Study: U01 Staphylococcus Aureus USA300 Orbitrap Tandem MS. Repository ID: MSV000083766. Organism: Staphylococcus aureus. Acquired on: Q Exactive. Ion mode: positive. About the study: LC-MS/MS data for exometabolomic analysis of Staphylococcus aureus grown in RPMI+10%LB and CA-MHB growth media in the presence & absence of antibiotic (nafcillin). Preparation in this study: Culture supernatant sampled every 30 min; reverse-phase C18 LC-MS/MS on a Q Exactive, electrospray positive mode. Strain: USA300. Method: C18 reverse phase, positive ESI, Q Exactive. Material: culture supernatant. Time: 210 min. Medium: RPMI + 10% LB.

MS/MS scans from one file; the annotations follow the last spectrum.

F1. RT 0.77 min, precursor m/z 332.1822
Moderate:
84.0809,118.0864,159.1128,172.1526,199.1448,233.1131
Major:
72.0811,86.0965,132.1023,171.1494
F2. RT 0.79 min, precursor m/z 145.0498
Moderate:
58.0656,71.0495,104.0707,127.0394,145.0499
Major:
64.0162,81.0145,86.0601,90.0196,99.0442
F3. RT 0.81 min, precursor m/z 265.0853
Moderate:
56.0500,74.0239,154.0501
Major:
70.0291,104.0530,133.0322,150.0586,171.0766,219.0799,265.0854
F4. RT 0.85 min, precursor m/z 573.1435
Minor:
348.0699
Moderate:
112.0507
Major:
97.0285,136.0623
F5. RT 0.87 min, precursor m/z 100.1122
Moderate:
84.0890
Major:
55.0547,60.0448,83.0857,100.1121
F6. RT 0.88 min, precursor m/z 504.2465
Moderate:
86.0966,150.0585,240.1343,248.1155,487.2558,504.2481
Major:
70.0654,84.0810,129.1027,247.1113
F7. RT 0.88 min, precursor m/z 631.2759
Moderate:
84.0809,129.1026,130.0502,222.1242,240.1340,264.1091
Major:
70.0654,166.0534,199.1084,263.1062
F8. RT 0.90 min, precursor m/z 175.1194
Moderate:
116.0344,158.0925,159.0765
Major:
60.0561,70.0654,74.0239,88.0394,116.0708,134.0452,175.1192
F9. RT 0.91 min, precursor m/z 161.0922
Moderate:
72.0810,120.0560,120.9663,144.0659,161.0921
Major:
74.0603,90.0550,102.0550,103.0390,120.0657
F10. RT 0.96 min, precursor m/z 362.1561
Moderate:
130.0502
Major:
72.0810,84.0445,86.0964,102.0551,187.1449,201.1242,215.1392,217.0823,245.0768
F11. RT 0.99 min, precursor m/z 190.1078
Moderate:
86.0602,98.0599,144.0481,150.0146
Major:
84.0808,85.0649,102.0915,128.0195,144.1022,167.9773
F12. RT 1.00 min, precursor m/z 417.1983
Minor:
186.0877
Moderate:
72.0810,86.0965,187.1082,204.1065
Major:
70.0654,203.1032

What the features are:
F1 (332.1822): Ion C14H26N3O6+, likely [M+H]+ of C14H25N3O6; structure open.
Chance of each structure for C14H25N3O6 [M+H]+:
- 16% Val-Val-Asp, CC(C)C(N)C(=O)NC(C(=O)NC(CC(=O)O)C(=O)O)C(C)C
- 84% other
Peak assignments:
- m/z 233.1131 C9H17N2O5+ loss of C5H9NO
- m/z 199.1448 C10H19N2O2+
- m/z 171.1494 C9H19N2O+
- m/z 159.1128 C7H15N2O2+
- m/z 132.1023 C6H14NO2+
- m/z 118.0864 C5H12NO2+
- m/z 86.0965 C5H12N+
- m/z 84.0809 C5H10N+
- m/z 72.0811 C4H10N+
F2 (145.0498): Composition C6H9O4+; not identified further.
Peak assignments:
- m/z 145.0499 precursor
- m/z 127.0394 C6H7O3+ loss of H2O
- m/z 99.0442 C5H7O2+ loss of CH2O2
- m/z 71.0495 C4H7O+ loss of C2H2O3
F3 (265.0853): Composition C9H17N2O5S+; not identified further.
Peak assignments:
- m/z 265.0854 precursor
- m/z 219.0799 C8H15N2O3S+ loss of CH2O2
- m/z 171.0766 C7H11N2O3+ loss of C2H6O2S
- m/z 154.0501 C7H8NO3+
- m/z 150.0586 C5H12NO2S+
- m/z 133.0322 C5H9O2S+
- m/z 104.0530 C4H10NS+
- m/z 74.0239 C2H4NO2+
- m/z 70.0291 C3H4NO+
- m/z 56.0500 C3H6N+
F4 (573.1435): [M+H]+ of C19H25N8O11P; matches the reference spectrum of Nc1ccn(C2OC(CO)C(OP(=O)(O)OCC3OC(n4cnc5c(N)ncnc54)C(O)C3O)C2O)c(=O)n1. Belongs to Nucleosides, nucleotides, and analogues / Purine nucleotides.
Peak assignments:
- m/z 136.0623 C5H6N5+ protonated adenine
- m/z 112.0507 C4H6N3O+ (piece *n1ccc(N)nc1=O)
- m/z 97.0285 C5H5O2+
F5 (100.1122): Composition C6H14N+; not identified further. Likely class: Organonitrogen compounds.
Peak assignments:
- m/z 100.1121 precursor
- m/z 83.0857 C6H11+ loss of NH3
- m/z 55.0547 C4H7+ loss of C2H7N
F6 (504.2465): Ion C21H38N5O7S+, likely [M+H]+ of C21H37N5O7S; structure open. Likely class: Polypeptides.
Chance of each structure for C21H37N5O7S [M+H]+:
- 22% CSCCC(NC(=O)C1CCCN1C(=O)C(CCC(=O)O)NC(=O)C(N)CCCCN)C(=O)O (in silico)
- 78% other
Peak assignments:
- m/z 504.2481 precursor
- m/z 240.1343 C11H18N3O3+
- m/z 150.0585 C5H12NO2S+
- m/z 129.1027 C6H13N2O+
- m/z 86.0966 C5H12N+
- m/z 84.0810 C5H10N+
- m/z 70.0654 C4H8N+
F7 (631.2759): Composition C26H43N6O10S+; not identified further.
Peak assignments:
- m/z 240.1340 C11H18N3O3+
- m/z 222.1242 C11H16N3O2+
- m/z 199.1084 C9H15N2O3+
- m/z 166.0534 C5H12NO3S+
- m/z 130.0502 C5H8NO3+
- m/z 129.1026 C6H13N2O+
- m/z 84.0809 C5H10N+
- m/z 70.0654 C4H8N+
F8 (175.1194): Ion C6H15N4O2+, likely [M+H]+ of C6H14N4O2; structure open.
Chance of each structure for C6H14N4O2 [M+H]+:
- 24% Arginine, NC(N)=NCCCC(N)C(=O)O
- 76% other
Peak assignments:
- m/z 175.1192 precursor
- m/z 158.0925 C6H12N3O2+ loss of NH3
- m/z 116.0708 C5H10NO2+ loss of CH5N3
- m/z 88.0394 C3H6NO2+ loss of C3H9N3
- m/z 74.0239 C2H4NO2+
- m/z 70.0654 C4H8N+
F9 (161.0922): Composition C6H13N2O3+; not identified further. Likely class: Carboxylic acids and derivatives.
Peak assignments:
- m/z 161.0921 precursor
- m/z 144.0659 C6H10NO3+ loss of NH3
- m/z 120.0657 C4H10NO3+ loss of C2H3N
- m/z 103.0390 C4H7O3+ loss of C2H6N2
- m/z 102.0550 C4H8NO2+ loss of C2H5NO
- m/z 90.0550 C3H8NO2+ loss of C3H5NO
- m/z 74.0603 C3H8NO+ loss of C3H5NO2
- m/z 72.0810 C4H10N+ loss of C2H3NO3
F10 (362.1561): Ion C14H24N3O8+, likely [M+H]+ of C14H23N3O8; structure open.
Peak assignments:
- m/z 245.0768 C9H13N2O6+
- m/z 217.0823 C8H13N2O5+
- m/z 215.1392 C10H19N2O3+
- m/z 201.1242 C9H17N2O3+
- m/z 187.1449 C9H19N2O2+
- m/z 130.0502 C5H8NO3+
- m/z 102.0551 C4H8NO2+
- m/z 86.0964 C5H12N+
- m/z 84.0445 C4H6NO+
- m/z 72.0810 C4H10N+
F11 (190.1078): Composition C8H16NO4+; not identified further. Likely class: Carboxylic acids and derivatives.
Peak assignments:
- m/z 144.1022 C7H14NO2+ loss of CH2O2
- m/z 102.0915 C5H12NO+ loss of C3H4O3
- m/z 98.0599 C5H8NO+ loss of C3H8O3
- m/z 86.0602 C4H8NO+
- m/z 85.0649 C5H9O+
- m/z 84.0808 C5H10N+
F12 (417.1983): Ion C17H29N4O8+, likely [M+H]+ of C17H28N4O8; structure open. Likely class: Polypeptides.
Chance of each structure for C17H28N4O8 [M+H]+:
- 16% CC(C)C(NC(=O)C(N)CC(=O)O)C(=O)N1CCCC1C(=O)NC(CO)C(=O)O (in silico)
- 84% other
Peak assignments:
- m/z 203.1032 C8H15N2O4+
- m/z 187.1082 C8H15N2O3+
- m/z 86.0965 C5H12N+
- m/z 72.0810 C4H10N+
- m/z 70.0654 C4H8N+
